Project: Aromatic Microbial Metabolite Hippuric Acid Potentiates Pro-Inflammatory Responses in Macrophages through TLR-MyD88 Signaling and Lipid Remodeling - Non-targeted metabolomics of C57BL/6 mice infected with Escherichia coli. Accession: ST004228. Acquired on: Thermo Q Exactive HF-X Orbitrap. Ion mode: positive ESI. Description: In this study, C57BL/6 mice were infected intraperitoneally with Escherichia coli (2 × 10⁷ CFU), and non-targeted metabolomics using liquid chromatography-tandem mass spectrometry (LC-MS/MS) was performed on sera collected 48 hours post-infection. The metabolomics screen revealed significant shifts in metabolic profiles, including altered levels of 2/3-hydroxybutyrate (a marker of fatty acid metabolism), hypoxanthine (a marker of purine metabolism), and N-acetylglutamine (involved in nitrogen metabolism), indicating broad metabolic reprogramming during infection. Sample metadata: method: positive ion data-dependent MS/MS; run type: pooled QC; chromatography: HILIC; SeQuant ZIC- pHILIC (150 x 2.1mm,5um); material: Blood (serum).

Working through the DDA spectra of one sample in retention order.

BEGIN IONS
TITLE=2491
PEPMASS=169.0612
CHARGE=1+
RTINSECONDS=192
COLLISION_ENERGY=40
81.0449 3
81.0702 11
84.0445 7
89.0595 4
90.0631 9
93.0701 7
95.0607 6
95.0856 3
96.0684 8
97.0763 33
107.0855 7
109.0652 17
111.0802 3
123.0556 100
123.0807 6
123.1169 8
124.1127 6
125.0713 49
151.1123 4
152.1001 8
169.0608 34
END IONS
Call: C7H9N2O3+; most likely C7H8N2O3 as [M+H]+. No structure assigned. Estimated probability 0.94.
Fragment ions: 81.0702 C6H9+ (CN2O3 lost); 84.0445 C4H6NO+ (C3H3NO2 lost); 95.0607 C5H7N2+ (C2H2O3 lost); 97.0763 C5H9N2+ (C2O3 lost); 123.0556 C6H7N2O+ (CH2O2 lost); 125.0713 C6H9N2O+ (CO2 lost); 169.0608 precursor

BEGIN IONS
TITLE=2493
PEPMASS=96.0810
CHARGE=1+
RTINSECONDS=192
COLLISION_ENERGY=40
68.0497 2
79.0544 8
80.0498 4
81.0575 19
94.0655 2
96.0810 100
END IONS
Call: The ion is C6H10N+. Estimated probability 1.00.
Fragment ions: 68.0497 C4H6N+ (C2H4 lost); 79.0544 C6H7+ (NH3 lost); 80.0498 C5H6N+ (CH4 lost); 96.0810 precursor

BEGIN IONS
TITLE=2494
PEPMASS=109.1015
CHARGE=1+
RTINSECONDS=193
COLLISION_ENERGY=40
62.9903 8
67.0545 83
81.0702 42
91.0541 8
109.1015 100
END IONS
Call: The ion is C8H13+. Estimated probability 0.99.
Fragment ions: 67.0545 C5H7+ (C3H6 lost); 81.0702 C6H9+ (C2H4 lost); 109.1015 precursor

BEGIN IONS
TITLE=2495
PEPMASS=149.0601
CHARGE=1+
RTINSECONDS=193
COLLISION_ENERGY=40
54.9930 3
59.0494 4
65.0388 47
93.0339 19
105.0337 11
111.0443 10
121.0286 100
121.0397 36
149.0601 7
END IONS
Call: The ion is C9H9O2+. Estimated probability 1.00.
Ranked candidates for C9H10O3 [M+H-H2O]+: Ethyl salicylate, CCOC(=O)c1ccccc1O: 0.20; 2-Ethoxybenzoic acid, CCOc1ccccc1C(=O)O: 0.03; not listed: 0.77
Fragment ions: 65.0388 C5H5+ (C4H4O2 lost); 93.0339 C6H5O+ (C3H4O lost); 105.0337 C7H5O+ (C2H4O lost); 111.0443 C6H7O2+ (C3H2 lost); 121.0286 C7H5O2+ (C2H4 lost); 149.0601 precursor

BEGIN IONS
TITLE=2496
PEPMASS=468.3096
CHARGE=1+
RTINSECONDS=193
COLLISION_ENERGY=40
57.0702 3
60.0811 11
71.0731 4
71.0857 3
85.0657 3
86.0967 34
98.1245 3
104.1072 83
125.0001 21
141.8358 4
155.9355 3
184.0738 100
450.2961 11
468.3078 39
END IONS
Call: Fragments are those of a lysophosphatidylcholine. Mass fits LPC 14:0, C22H46NO7P, as [M+H]+.
Fragment ions: 60.0811 C3H10N+; 86.0967 C5H12N+; 104.1072 C5H14NO+; 125.0001 C2H6O4P+; 184.0738 C5H15NO4P+; 468.3078 precursor

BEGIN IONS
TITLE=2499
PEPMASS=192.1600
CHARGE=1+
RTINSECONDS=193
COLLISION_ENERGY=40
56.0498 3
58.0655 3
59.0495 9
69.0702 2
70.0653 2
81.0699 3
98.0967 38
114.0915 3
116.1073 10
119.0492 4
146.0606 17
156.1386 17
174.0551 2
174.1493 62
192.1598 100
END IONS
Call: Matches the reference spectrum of Triisopropanolamine. Formula C9H21NO3, ion [M+H]+, structure CC(O)CN(CC(C)O)CC(C)O.
Fragment ions: 59.0495 C3H7O+ (C6H15NO2 lost); 81.0699 C6H9+ (C3H13NO3 lost); 98.0967 C6H12N+ (C3H10O3 lost); 114.0915 C6H12NO+ (C3H10O2 lost); 116.1073 C6H14NO+ (C3H8O2 lost); 156.1386 C9H18NO+ (2 H2O lost); 174.1493 C9H20NO2+ (H2O lost); 192.1598 precursor

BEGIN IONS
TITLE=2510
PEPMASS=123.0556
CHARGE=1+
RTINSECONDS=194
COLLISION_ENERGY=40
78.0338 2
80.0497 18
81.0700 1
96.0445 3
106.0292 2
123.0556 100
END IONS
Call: The ion is C6H7N2O+. Class: Pyridines and derivatives. Estimated probability 1.00.
Fragment ions: 78.0338 C5H4N+ (CH3NO lost); 80.0497 C5H6N+ (HNCO lost); 96.0445 C5H6NO+ (HCN lost); 106.0292 C6H4NO+ (NH3 lost); 123.0556 precursor

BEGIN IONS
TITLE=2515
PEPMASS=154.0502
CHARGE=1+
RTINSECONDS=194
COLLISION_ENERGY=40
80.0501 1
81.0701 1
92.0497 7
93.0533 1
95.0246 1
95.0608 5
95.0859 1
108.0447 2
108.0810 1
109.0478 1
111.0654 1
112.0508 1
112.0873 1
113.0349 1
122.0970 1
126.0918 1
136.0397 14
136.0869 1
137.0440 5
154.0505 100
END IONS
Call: C7H8NO3+; most likely C7H7NO3 as [M+H]+. No structure assigned. Estimated probability 0.96.
Ranked candidates for C7H7NO3 [M+H]+: 5-Aminosalicylic acid, Nc1ccc(O)c(C(=O)O)c1: 0.17; not listed: 0.83
Fragment ions: 80.0501 C5H6N+ (C2H2O3 lost); 92.0497 C6H6N+ (CH2O3 lost); 108.0447 C6H6NO+ (CH2O2 lost); 136.0397 C7H6NO2+ (H2O lost); 154.0505 precursor

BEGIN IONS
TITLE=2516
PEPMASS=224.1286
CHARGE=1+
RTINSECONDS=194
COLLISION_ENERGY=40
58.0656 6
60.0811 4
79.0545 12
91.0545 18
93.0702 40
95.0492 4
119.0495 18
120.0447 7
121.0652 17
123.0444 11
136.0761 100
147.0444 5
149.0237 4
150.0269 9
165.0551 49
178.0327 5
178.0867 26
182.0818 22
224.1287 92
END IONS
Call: The ion is C12H18NO3+. Estimated probability 1.00.
Fragment ions: 58.0656 C3H8N+ (C9H10O3 lost); 79.0545 C6H7+ (C6H11NO3 lost); 91.0545 C7H7+ (C5H11NO3 lost); 93.0702 C7H9+ (C5H9NO3 lost); 119.0495 C8H7O+ (C4H11NO2 lost); 120.0447 C7H6NO+ (C5H12O2 lost); 121.0652 C8H9O+ (C4H9NO2 lost); 123.0444 C7H7O2+ (C5H11NO lost); 136.0761 C8H10NO+ (C4H8O2 lost); 147.0444 C9H7O2+ (C3H11NO lost); 165.0551 C9H9O3+ (C3H9N lost); 178.0867 C10H12NO2+ (C2H6O lost); 182.0818 C9H12NO3+ (C3H6 lost); 224.1287 precursor

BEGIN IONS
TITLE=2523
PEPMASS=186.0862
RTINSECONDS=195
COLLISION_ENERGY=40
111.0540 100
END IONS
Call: No annotation.

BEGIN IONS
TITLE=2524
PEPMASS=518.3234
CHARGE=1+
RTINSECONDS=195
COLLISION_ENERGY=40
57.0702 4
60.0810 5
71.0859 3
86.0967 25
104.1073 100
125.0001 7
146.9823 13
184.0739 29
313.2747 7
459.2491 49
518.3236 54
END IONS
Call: [M+Na]+ of LPC 16:0, C24H50NO7P; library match, given at the level the spectrum supports. Class: lysophosphatidylcholine.
Fragment ions: 86.0967 C5H12N+; 104.1073 C5H14NO+; 146.9823 C2H5NaO4P+; 313.2747 C19H37O3+; 459.2491 C21H41NaO7P+ (C3H9N lost); 518.3236 precursor

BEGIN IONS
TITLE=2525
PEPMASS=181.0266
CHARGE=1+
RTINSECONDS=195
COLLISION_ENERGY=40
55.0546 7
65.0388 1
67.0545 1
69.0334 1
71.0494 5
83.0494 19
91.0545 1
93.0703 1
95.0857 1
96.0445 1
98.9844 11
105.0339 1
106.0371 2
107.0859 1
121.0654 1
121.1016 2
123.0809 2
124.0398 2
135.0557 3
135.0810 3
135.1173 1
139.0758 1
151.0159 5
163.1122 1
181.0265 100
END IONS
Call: The ion is C5H10O5P+. Another ion of the same compound would help confirm this. Estimated probability 0.97.
Fragment ions: 55.0546 C4H7+ (CH3O5P lost); 65.0388 C5H5+ (H5O5P lost); 69.0334 C4H5O+ (CH5O4P lost); 71.0494 C4H7O+ (CH3O4P lost); 83.0494 C5H7O+ (H3PO4 lost); 98.9844 H4O4P+ (C5H6O lost); 151.0159 C4H8O4P+ (CH2O lost); 181.0265 precursor

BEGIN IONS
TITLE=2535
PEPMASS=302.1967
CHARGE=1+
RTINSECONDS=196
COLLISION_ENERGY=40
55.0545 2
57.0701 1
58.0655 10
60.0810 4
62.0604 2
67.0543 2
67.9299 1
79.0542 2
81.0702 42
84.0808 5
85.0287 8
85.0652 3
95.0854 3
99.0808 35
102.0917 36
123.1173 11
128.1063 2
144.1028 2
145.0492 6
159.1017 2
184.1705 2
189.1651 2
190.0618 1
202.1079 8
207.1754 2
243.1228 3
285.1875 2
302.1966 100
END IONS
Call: The ion is C15H28NO5+. Class: Fatty Acyls. Estimated probability 0.99.
Fragment ions: 55.0545 C4H7+; 58.0655 C3H8N+; 60.0810 C3H10N+; 62.0604 C2H8NO+; 67.0543 C5H7+; 79.0542 C6H7+; 81.0702 C6H9+; 84.0808 C5H10N+; 85.0287 C4H5O2+; 85.0652 C5H9O+; 95.0854 C7H11+; 99.0808 C6H11O+; 102.0917 C5H12NO+; 123.1173 C9H15+ (C6H13NO5 lost); 144.1028 C7H14NO2+ (C8H14O3 lost); 145.0492 C6H9O4+ (C9H19NO lost); 159.1017 C8H15O3+ (C7H13NO2 lost); 184.1705 C11H22NO+ (C4H6O4 lost); 189.1651 C14H21+ (CH7NO5 lost); 202.1079 C9H16NO4+ (C6H12O lost); 243.1228 C12H19O5+ (C3H9N lost); 302.1966 precursor

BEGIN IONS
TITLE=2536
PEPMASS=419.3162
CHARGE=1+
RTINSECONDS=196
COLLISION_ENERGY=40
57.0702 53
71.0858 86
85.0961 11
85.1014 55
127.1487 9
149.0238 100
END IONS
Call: The ion is C26H43O4+. Class: Benzene and substituted derivatives. Estimated probability 1.00.
Fragment ions: 57.0702 C4H9+; 71.0858 C5H11+; 85.1014 C6H13+; 127.1487 C9H19+; 149.0238 C8H5O3+

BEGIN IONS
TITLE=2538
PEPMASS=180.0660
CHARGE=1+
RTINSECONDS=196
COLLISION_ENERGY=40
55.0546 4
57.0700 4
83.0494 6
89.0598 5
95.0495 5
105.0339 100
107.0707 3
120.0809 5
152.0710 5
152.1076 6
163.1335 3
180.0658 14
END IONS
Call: The ion is C9H10NO3+. Class: Benzene and substituted derivatives. Estimated probability 1.00.
Fragment ions: 83.0494 C5H7O+ (C4H3NO2 lost); 95.0495 C6H7O+ (C3H3NO2 lost); 105.0339 C7H5O+ (C2H5NO2 lost); 152.0710 C8H10NO2+ (CO lost); 180.0658 precursor

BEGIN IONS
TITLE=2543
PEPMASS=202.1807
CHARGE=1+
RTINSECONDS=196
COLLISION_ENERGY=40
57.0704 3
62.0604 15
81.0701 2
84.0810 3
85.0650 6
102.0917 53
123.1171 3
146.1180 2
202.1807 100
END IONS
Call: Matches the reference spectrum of 4-Hydroxy-1-(2-hydroxyethyl)-2,2,6,6-tetramethylpiperidine. Formula C11H23NO2, ion [M+H]+, structure CC1(C)CC(O)CC(C)(C)N1CCO.
Fragment ions: 57.0704 C4H9+ (C7H15NO2 lost); 62.0604 C2H8NO+ (C9H16O lost); 81.0701 C6H9+ (C5H15NO2 lost); 84.0810 C5H10N+ tetrahydropyridinium (piperidine type); 85.0650 C5H9O+ (C6H15NO lost); 102.0917 C5H12NO+ (C6H12O lost); 123.1171 C9H15+ (C2H9NO2 lost); 146.1180 C7H16NO2+ (C4H8 lost); 202.1807 precursor

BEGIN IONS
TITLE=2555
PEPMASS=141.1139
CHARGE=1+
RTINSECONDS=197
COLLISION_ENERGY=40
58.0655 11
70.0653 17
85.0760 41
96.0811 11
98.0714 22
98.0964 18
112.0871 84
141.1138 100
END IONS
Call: C6H13N4+; most likely C6H12N4 as [M+H]+. No structure assigned. Class: Diazinanes. Estimated probability 0.98.
Ranked candidates for C6H12N4 [M+H]+: Methenamine, C1N2CN3CN1CN(C2)C3: 0.30; 1,3,5,7-tetrazatricyclo[5.1.1.13,5]decane, C1N2CN1CN1CN(C1)C2: 0.07; 1,2,3,4,5,6,7,8-octahydropyrazino[2,3-b]pyrazine, C1CNC2=C(N1)NCCN2: 0.06; not listed: 0.57
Fragment ions: 58.0655 C3H8N+ (C3H5N3 lost); 70.0653 C4H8N+ (C2H5N3 lost); 85.0760 C4H9N2+ (C2H4N2 lost); 98.0714 C4H8N3+ (C2H5N lost); 112.0871 C5H10N3+ (CH3N lost); 141.1138 precursor

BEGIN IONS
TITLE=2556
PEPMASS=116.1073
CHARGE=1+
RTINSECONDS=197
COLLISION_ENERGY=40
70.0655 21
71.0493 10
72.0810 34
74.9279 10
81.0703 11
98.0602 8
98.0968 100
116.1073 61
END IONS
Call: The ion is C6H14NO+. Estimated probability 1.00.
Fragment ions: 70.0655 C4H8N+ (C2H6O lost); 71.0493 C4H7O+ (C2H7N lost); 72.0810 C4H10N+ (C2H4O lost); 81.0703 C6H9+ (H2O + NH3 lost); 98.0968 C6H12N+ (H2O lost); 116.1073 precursor

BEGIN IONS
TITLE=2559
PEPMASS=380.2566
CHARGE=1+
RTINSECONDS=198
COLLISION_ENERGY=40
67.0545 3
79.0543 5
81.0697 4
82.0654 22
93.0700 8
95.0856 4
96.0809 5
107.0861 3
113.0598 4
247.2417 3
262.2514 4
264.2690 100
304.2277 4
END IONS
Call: SPBP 18:1;O2, C18H38NO5P, [M+H]+ (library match). Class: sphingoid base phosphate.
Fragment ions: 79.0543 C6H7+; 81.0697 C6H9+; 82.0654 C5H8N+; 93.0700 C7H9+; 95.0856 C7H11+; 96.0809 C6H10N+; 107.0861 C8H11+

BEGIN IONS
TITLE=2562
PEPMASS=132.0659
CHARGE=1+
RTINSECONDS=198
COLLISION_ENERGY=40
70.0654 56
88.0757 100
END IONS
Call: C5H10NO3+; most likely C5H9NO3 as [M+H]+. No structure assigned. Estimated probability 0.93.
Fragment ions: 70.0654 C4H8N+ (CH2O3 lost); 88.0757 C4H10NO+ (CO2 lost)

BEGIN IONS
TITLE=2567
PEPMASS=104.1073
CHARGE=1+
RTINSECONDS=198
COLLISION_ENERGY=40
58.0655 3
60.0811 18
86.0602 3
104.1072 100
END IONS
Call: The ion is C5H14NO+. Class: Organonitrogen compounds. Possibly formed in the source. Estimated probability 1.00.
Fragment ions: 58.0655 C3H8N+ (C2H6O lost); 60.0811 C3H10N+ (C2H4O lost); 104.1072 precursor

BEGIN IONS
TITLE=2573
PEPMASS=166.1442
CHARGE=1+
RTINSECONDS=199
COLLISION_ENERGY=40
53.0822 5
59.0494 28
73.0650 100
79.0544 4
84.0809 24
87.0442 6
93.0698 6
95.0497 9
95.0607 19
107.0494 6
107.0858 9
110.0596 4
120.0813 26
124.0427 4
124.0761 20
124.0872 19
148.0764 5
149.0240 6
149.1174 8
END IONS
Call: The ion is C7H20NO3+. Class: Organooxygen compounds. Estimated probability 0.98.
Fragment ions: 59.0494 C3H7O+ (C4H13NO2 lost); 73.0650 C4H9O+ (C3H11NO2 lost); 79.0544 C6H7+ (CH13NO3 lost); 87.0442 C4H7O2+ (C3H13NO lost); 149.1174 C7H17O3+ (NH3 lost)
